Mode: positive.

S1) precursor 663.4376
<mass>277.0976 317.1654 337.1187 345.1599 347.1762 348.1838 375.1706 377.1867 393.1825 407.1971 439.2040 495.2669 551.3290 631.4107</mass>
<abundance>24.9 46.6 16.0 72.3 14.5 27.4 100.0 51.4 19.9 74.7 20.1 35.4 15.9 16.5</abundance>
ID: Ion C40H59N2O6+, likely [M+H]+ of C40H58N2O6; structure open. Eluted at 10.7 min.
Peak assignments: 277.0976 = C17H13N2O2+; 317.1654 = C21H21N2O+; 337.1187 = C19H17N2O4+; 345.1599 = C22H21N2O2+; 347.1762 = C22H23N2O2+; 348.1838 = C22H24N2O2+•; 375.1706 = C23H23N2O3+; 377.1867 = C23H25N2O3+; 407.1971 = C24H27N2O4+; 631.4107 = C39H55N2O5+ (loss of CH4O)

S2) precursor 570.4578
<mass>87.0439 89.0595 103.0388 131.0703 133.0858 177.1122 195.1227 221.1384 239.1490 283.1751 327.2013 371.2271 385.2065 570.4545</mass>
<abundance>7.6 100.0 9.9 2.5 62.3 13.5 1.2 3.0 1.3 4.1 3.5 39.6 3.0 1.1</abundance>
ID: Ion C29H64NO9+, likely [M+NH4]+ of C29H60O9; structure open. Eluted at 10.7 min.
Structure candidates for C29H60O9 [M+NH4]+, most likely first: CCCCCCCCCCCC(C)OCCOCCOCCOCCOCCOCCOCCOCCO: 26%; CCCCCCCCCCCCCOCCOCCOCCOCCOCCOCCOCCOCCO: 14%; CCCCCCCCCCC(CC)OCCOCCOCCOCCOCCOCCOCCOCCO (in silico): 4%; CCCCCCC(CCCCCC)OCCOCCOCCOCCOCCOCCOCCOCCO (in silico): 3%; none of these: 53%
Peak assignments: 87.0439 = C4H7O2+; 89.0595 = C4H9O2+; 103.0388 = C4H7O3+; 133.0858 = C6H13O3+; 177.1122 = C8H17O4+; 283.1751 = C12H27O7+; 371.2271 = C16H35O9+; 570.4545 = C29H64NO9+ (precursor)

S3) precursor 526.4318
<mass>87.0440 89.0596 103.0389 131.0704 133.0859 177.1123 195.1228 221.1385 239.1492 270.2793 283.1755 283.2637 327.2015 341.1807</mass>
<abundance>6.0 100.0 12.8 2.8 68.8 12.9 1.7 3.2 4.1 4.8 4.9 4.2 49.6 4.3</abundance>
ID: Ion C27H60NO8+, likely [M+NH4]+ of C27H56O8; structure open. Eluted at 10.7 min.
Structure candidates for C27H56O8 [M+NH4]+, most likely first: CCCCCCCCCCCCCOCCOCCOCCOCCOCCOCCOCCO: 19%; CCCCCCCCCCCC(C)OCCOCCOCCOCCOCCOCCOCCO (in silico): 10%; none of these: 71%
Peak assignments: 87.0440 = C4H7O2+; 103.0389 = C4H7O3+; 239.1492 = C10H23O6+; 270.2793 = C17H36NO+; 283.1755 = C12H27O7+; 283.2637 = C18H35O2+; 327.2015 = C14H31O8+

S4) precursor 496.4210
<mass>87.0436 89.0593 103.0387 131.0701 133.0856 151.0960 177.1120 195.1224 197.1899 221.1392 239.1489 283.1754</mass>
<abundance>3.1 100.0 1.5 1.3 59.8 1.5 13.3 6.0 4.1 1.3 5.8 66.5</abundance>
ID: Ion C26H58NO7+, likely [M+NH4]+ of C26H54O7; structure open. Class: Organooxygen compounds. Eluted at 10.7 min.
Structure candidates for C26H54O7 [M+NH4]+, most likely first: 3,6,9,12,15,18-Hexaoxadotriacontan-1-ol, CCCCCCCCCCCCCCOCCOCCOCCOCCOCCOCCO: 30%; CCCCCCCCCCCCC(C)OCCOCCOCCOCCOCCOCCO (in silico): 7%; none of these: 63%
Peak assignments: 195.1224 = C8H19O5+; 197.1899 = C13H25O+; 239.1489 = C10H23O6+; 283.1754 = C12H27O7+

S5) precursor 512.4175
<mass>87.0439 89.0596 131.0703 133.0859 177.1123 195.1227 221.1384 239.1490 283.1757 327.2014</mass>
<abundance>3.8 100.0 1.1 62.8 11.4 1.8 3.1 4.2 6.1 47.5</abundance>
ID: Ion C26H58NO8+, likely [M+NH4]+ of C26H54O8; structure open. Eluted at 10.7 min.
Structure candidates for C26H54O8 [M+NH4]+, most likely first: Dodecylheptaglycol, CCCCCCCCCCCCOCCOCCOCCOCCOCCOCCOCCO: 30%; CCCCCCCCCCC(C)OCCOCCOCCOCCOCCOCCOCCO (in silico): 5%; none of these: 65%
Peak assignments: 89.0596 = C4H9O2+; 133.0859 = C6H13O3+; 177.1123 = C8H17O4+; 239.1490 = C10H23O6+; 283.1757 = C12H27O7+; 327.2014 = C14H31O8+

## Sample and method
Organism: Amycolatopsis japonicum
Acquired on: Orbitrap ID-X
Preparation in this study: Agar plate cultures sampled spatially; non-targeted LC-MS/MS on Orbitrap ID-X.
Setting: agar plate
Genotype: EDDS gene deletion mutant
Study: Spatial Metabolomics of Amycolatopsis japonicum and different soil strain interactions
Tags: Amycolatopsis japonicum, Soil bacteria, Metabolic interaction
Accession: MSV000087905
